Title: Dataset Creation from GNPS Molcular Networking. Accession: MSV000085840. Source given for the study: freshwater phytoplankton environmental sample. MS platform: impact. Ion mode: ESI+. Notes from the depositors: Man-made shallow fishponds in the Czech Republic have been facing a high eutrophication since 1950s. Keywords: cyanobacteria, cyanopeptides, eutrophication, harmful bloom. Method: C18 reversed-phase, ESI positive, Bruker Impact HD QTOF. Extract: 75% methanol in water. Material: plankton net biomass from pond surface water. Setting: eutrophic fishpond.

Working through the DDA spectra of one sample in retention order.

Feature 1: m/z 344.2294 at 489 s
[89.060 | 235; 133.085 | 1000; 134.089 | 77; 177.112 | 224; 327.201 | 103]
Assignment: C14H30O8, seen as [M+NH4]+; assigned to heptaethylene glycol, OCCOCCOCCOCCOCCOCCOCCO. Likely class: Organooxygen compounds. Estimated probability 0.94.
Structure candidates for C14H30O8 [M+NH4]+, most likely first: heptaethylene glycol, OCCOCCOCCOCCOCCOCCOCCO (94%) | not listed (6%)
Peak formulas, by exact mass: m/z 89.060 C4H9O2+ (piece *CCOCCO) | m/z 177.112 C8H17O4+ (piece *CCOCCOCCOCCO) | m/z 327.201 C14H31O8+ (loss of NH3)

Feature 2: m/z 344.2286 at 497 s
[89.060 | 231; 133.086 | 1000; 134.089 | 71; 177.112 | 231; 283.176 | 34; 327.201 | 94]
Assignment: C14H30O8, seen as [M+NH4]+; assigned to heptaethylene glycol, OCCOCCOCCOCCOCCOCCOCCO. Likely class: Organooxygen compounds. Estimated probability 0.94.
Structure candidates for C14H30O8 [M+NH4]+, most likely first: heptaethylene glycol, OCCOCCOCCOCCOCCOCCOCCO (94%) | not listed (6%)
Peak formulas, by exact mass: m/z 89.060 C4H9O2+ (piece *CCOCCO) | m/z 177.112 C8H17O4+ (piece *CCOCCOCCOCCO) | m/z 327.201 C14H31O8+ (loss of NH3)

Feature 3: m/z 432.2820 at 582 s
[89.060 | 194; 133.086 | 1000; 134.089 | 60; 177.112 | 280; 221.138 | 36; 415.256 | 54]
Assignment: C18H38O10, seen as [M+NH4]+; assigned to Nonaethylene glycol, OCCOCCOCCOCCOCCOCCOCCOCCOCCO. Likely class: Organooxygen compounds. Estimated probability 0.90.
Structure candidates for C18H38O10 [M+NH4]+, most likely first: Nonaethylene glycol, OCCOCCOCCOCCOCCOCCOCCOCCOCCO (90%) | not listed (10%)
Peak formulas, by exact mass: m/z 89.060 C4H9O2+ (piece *CCOCCO) | m/z 177.112 C8H17O4+ (piece *CCOCCOCCOCCO)

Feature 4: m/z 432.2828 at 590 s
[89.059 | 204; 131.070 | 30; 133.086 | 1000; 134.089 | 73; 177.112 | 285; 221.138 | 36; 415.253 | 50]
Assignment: C18H38O10, seen as [M+NH4]+; assigned to Nonaethylene glycol, OCCOCCOCCOCCOCCOCCOCCOCCOCCO. Likely class: Organooxygen compounds. Estimated probability 0.90.
Structure candidates for C18H38O10 [M+NH4]+, most likely first: Nonaethylene glycol, OCCOCCOCCOCCOCCOCCOCCOCCOCCO (90%) | not listed (10%)
Peak formulas, by exact mass: m/z 89.059 C4H9O2+ (piece *CCOCCO) | m/z 177.112 C8H17O4+ (piece *CCOCCOCCOCCO) | m/z 415.253 C18H39O10+ (loss of NH3)

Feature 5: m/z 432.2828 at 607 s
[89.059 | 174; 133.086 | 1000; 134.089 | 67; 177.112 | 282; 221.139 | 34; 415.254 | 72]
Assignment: C18H38O10, seen as [M+NH4]+; assigned to Nonaethylene glycol, OCCOCCOCCOCCOCCOCCOCCOCCOCCO. Likely class: Organooxygen compounds. Estimated probability 0.90.
Structure candidates for C18H38O10 [M+NH4]+, most likely first: Nonaethylene glycol, OCCOCCOCCOCCOCCOCCOCCOCCOCCO (90%) | not listed (10%)
Peak formulas, by exact mass: m/z 89.059 C4H9O2+ (piece *CCOCCO) | m/z 177.112 C8H17O4+ (piece *CCOCCOCCOCCO) | m/z 415.254 C18H39O10+ (loss of NH3)

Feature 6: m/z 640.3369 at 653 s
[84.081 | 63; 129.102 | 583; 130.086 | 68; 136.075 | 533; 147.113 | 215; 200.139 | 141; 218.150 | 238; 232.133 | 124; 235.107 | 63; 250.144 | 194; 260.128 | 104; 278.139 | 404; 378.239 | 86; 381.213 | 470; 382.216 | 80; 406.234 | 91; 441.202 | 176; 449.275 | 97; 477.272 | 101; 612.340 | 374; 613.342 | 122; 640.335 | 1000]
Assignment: Ion C33H46N5O8+, likely [M+H]+ of C33H45N5O8; structure open. Likely class: Peptidomimetics. Estimated probability 1.00.
Structure candidates for C33H45N5O8 [M+H]+, most likely first: CC(C)CC1OC(=O)C(CCCCN)NC(=O)C(C)NC(=O)C(Cc2ccc(O)cc2)NC(=O)C(Cc2ccc(O)cc2)NC1=O (in silico) (23%) | not listed (77%)
Peak formulas, by exact mass: m/z 84.081 C5H10N+ | m/z 129.102 C6H13N2O+ | m/z 130.086 C6H12NO2+ | m/z 136.075 C8H10NO+ | m/z 147.113 C6H15N2O2+ | m/z 200.139 C9H18N3O2+ | m/z 218.150 C9H20N3O3+ | m/z 232.133 C14H18NO2+ | m/z 235.107 C12H15N2O3+ | m/z 250.144 C14H20NO3+ | m/z 260.128 C15H18NO3+ | m/z 381.213 C18H29N4O5+ | m/z 406.234 C21H32N3O5+ | m/z 441.202 C24H29N2O6+ (loss of C9H17N3O2) | m/z 449.275 C23H37N4O5+ (loss of C10H9NO3) | m/z 612.340 C32H46N5O7+ (loss of CO) | m/z 640.335 C33H46N5O8+ precursor

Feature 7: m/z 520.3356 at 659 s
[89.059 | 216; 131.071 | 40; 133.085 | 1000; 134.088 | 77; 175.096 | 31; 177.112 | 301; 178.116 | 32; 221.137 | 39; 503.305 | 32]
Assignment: undecaethylene glycol, C22H46O12, [M+NH4]+, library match (level 2). SMILES OCCOCCOCCOCCOCCOCCOCCOCCOCCOCCOCCO A positional isomer or stereoisomer could give the same spectrum. Class: Organic oxygen compounds / Organooxygen compounds.
Peak formulas, by exact mass: m/z 89.059 C4H9O2+ (piece *CCOCCO) | m/z 131.071 C6H11O3+ | m/z 175.096 C8H15O4+ | m/z 177.112 C8H17O4+ (piece *CCOCCOCCOCCO) | m/z 221.137 C10H21O5+ (piece *CCOCCOCCOCCOCCO) | m/z 503.305 C22H47O12+ (loss of NH3)

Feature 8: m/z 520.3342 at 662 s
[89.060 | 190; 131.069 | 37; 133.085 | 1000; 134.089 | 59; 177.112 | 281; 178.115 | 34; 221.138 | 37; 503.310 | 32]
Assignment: Formula C22H46O12, ion [M+NH4]+. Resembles undecaethylene glycol (OCCOCCOCCOCCOCCOCCOCCOCCOCCOCCOCCO) but not peak for peak; possibly an isomer. Class: Organooxygen compounds.
Peak formulas, by exact mass: m/z 89.060 C4H9O2+ | m/z 131.069 C6H11O3+ | m/z 177.112 C8H17O4+ | m/z 221.138 C10H21O5+

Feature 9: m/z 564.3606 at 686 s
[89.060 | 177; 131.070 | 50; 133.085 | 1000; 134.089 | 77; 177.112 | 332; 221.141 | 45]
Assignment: Formula C24H50O13, ion [M+NH4]+. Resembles dodecaethylene glycol (OCCOCCOCCOCCOCCOCCOCCOCCOCCOCCOCCOCCO) but not peak for peak; possibly an isomer. (Organic oxygen compounds / Organooxygen compounds).
Peak formulas, by exact mass: m/z 89.060 C4H9O2+ | m/z 131.070 C6H11O3+ | m/z 177.112 C8H17O4+

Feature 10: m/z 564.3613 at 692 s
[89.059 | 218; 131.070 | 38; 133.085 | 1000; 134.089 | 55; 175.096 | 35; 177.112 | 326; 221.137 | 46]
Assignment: Tentative: dodecaethylene glycol (C24H50O13, [M+NH4]+), C(COCCOCCOCCOCCOCCOCCOCCOCCOCCOCCO)OCCO, or a close isomer. Compound class: Organooxygen compounds.
Peak formulas, by exact mass: m/z 89.059 C4H9O2+ | m/z 131.070 C6H11O3+ | m/z 175.096 C8H15O4+ | m/z 177.112 C8H17O4+ | m/z 221.137 C10H21O5+

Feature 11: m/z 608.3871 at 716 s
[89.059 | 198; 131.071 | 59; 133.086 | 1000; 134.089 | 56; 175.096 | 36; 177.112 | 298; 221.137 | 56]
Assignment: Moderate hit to HO-PEG13-OH, OCCOCCOCCOCCOCCOCCOCCOCCOCCOCCOCCOCCOCCO; C26H54O14 as [M+NH4]+. The formula is firmer than the structure.
Peak formulas, by exact mass: m/z 89.059 C4H9O2+ | m/z 177.112 C8H17O4+ | m/z 221.137 C10H21O5+

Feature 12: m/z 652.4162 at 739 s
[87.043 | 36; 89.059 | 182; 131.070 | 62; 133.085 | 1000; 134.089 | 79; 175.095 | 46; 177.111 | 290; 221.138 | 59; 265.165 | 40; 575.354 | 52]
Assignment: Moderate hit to HO-PEG14-OH, OCCOCCOCCOCCOCCOCCOCCOCCOCCOCCOCCOCCOCCOCCO; C28H58O15 as [M+NH4]+. The formula is firmer than the structure.
Peak formulas, by exact mass: m/z 87.043 C4H7O2+ | m/z 89.059 C4H9O2+ | m/z 131.070 C6H11O3+ | m/z 175.095 C8H15O4+ | m/z 177.111 C8H17O4+ | m/z 221.138 C10H21O5+

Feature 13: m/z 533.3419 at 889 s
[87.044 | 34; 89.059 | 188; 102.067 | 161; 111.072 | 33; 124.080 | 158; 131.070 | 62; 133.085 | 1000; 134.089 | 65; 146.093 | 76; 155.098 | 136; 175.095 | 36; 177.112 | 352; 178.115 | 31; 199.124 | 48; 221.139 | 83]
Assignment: Unassigned.

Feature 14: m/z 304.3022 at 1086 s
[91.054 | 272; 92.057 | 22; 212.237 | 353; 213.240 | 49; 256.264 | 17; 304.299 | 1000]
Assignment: [M]+ of C21H38N: Benzododecinium, CCCCCCCCCCCC[N+](C)(C)Cc1ccccc1, or an isomer much like it. Likely class: Benzene and substituted derivatives. Estimated probability 0.97.
Structure candidates for C21H38N [M]+, most likely first: Benzododecinium, CCCCCCCCCCCC[N+](C)(C)Cc1ccccc1 (97%) | not listed (3%)
Peak formulas, by exact mass: m/z 91.054 C7H7+ | m/z 212.237 C14H30N+ (loss of C7H8) | m/z 304.299 C21H38N+ precursor

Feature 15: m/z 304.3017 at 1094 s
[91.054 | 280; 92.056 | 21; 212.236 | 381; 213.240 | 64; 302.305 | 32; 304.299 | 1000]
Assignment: [M]+ of C21H38N: Benzododecinium, CCCCCCCCCCCC[N+](C)(C)Cc1ccccc1, or an isomer much like it. Likely class: Benzene and substituted derivatives. Estimated probability 0.97.
Structure candidates for C21H38N [M]+, most likely first: Benzododecinium, CCCCCCCCCCCC[N+](C)(C)Cc1ccccc1 (97%) | not listed (3%)
Peak formulas, by exact mass: m/z 91.054 C7H7+ | m/z 212.236 C14H30N+ (loss of C7H8) | m/z 304.299 C21H38N+ precursor

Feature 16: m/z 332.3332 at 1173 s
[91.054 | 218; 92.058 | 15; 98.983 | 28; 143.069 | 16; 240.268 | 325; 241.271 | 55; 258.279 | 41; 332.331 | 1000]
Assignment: [M]+ of C23H42N: Benzyl-dimethyl-tetradecylammonium, CCCCCCCCCCCCCC[N+](C)(C)Cc1ccccc1, or an isomer much like it. Likely class: Benzene and substituted derivatives. Estimated probability 0.96.
Structure candidates for C23H42N [M]+, most likely first: Benzyl-dimethyl-tetradecylammonium, CCCCCCCCCCCCCC[N+](C)(C)Cc1ccccc1 (96%) | not listed (4%)
Peak formulas, by exact mass: m/z 91.054 C7H7+ | m/z 240.268 C16H34N+ (loss of C7H8) | m/z 332.331 C23H42N+ precursor

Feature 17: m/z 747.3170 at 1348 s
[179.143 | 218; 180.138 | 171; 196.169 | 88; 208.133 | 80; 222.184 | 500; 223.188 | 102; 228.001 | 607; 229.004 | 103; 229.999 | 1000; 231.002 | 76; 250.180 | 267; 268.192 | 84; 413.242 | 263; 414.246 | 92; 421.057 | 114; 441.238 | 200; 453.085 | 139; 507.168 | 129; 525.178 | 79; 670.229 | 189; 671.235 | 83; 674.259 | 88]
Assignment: Unknown.

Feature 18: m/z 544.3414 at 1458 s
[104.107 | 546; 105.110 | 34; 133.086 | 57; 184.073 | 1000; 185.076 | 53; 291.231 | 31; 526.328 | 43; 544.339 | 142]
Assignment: lysophosphatidylcholine; LPC 20:4; C28H50NO7P; [M+H]+. The chain is known only by its carbons and double bonds.
Peak formulas, by exact mass: m/z 104.107 C5H14NO+ | m/z 184.073 C5H15NO4P+ | m/z 526.328 C28H49NO6P+ (loss of H2O) | m/z 544.339 C28H51NO7P+ precursor

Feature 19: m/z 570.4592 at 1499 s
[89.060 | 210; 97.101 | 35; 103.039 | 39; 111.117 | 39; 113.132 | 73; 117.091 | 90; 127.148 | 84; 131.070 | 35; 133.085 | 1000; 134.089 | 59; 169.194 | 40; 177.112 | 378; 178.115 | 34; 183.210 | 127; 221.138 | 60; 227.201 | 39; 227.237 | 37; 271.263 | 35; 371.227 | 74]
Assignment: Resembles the [M+NH4]+ spectrum of Polidocanol (CCCCCCCCCCCCOCCOCCOCCOCCOCCOCCOCCOCCOCCO, m/z 600.4681); the precursor differs by -CH2O. Likely C29H60O9, observed as [M+NH4]+. The scaffold is a hypothesis.
Peak formulas, by exact mass: m/z 89.060 C4H9O2+ | m/z 97.101 C7H13+ | m/z 111.117 C8H15+ | m/z 113.132 C8H17+ | m/z 117.091 C6H13O2+ | m/z 127.148 C9H19+ | m/z 131.070 C6H11O3+ | m/z 169.194 C12H25+ | m/z 177.112 C8H17O4+ | m/z 183.210 C13H27+ | m/z 221.138 C10H21O5+ | m/z 227.237 C15H31O+ | m/z 271.263 C17H35O2+ | m/z 371.227 C16H35O9+ (loss of C13H29N)

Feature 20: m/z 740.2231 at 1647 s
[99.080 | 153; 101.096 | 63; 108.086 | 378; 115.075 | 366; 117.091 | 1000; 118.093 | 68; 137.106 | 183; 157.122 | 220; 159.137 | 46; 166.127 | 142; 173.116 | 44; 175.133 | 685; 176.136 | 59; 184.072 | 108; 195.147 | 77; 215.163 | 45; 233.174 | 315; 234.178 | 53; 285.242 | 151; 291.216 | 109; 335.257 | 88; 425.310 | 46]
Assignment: Not annotated.

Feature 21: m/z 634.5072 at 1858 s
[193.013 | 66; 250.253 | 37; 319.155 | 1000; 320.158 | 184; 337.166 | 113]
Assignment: Ion C38H68NO6+, likely [M+NH4]+ of C38H64O6; structure open. Likely class: Benzene and substituted derivatives. Estimated probability 0.91.
Structure candidates for C38H64O6 [M+NH4]+, most likely first: CCCCCCCCCCOC(=O)c1ccc(C(=O)OCCCCCCCCC)cc1C(=O)OCCCCCCCCCC (in silico) (6%) | CC(C)CCCCCCCOC(=O)c1ccc(C(=O)OCCCCCCCC(C)C)c(C(=O)OCCCCCCC(C)C)c1 (in silico) (4%) | not listed (90%)
Peak formulas, by exact mass: m/z 193.013 C9H5O5+ | m/z 319.155 C18H23O5+
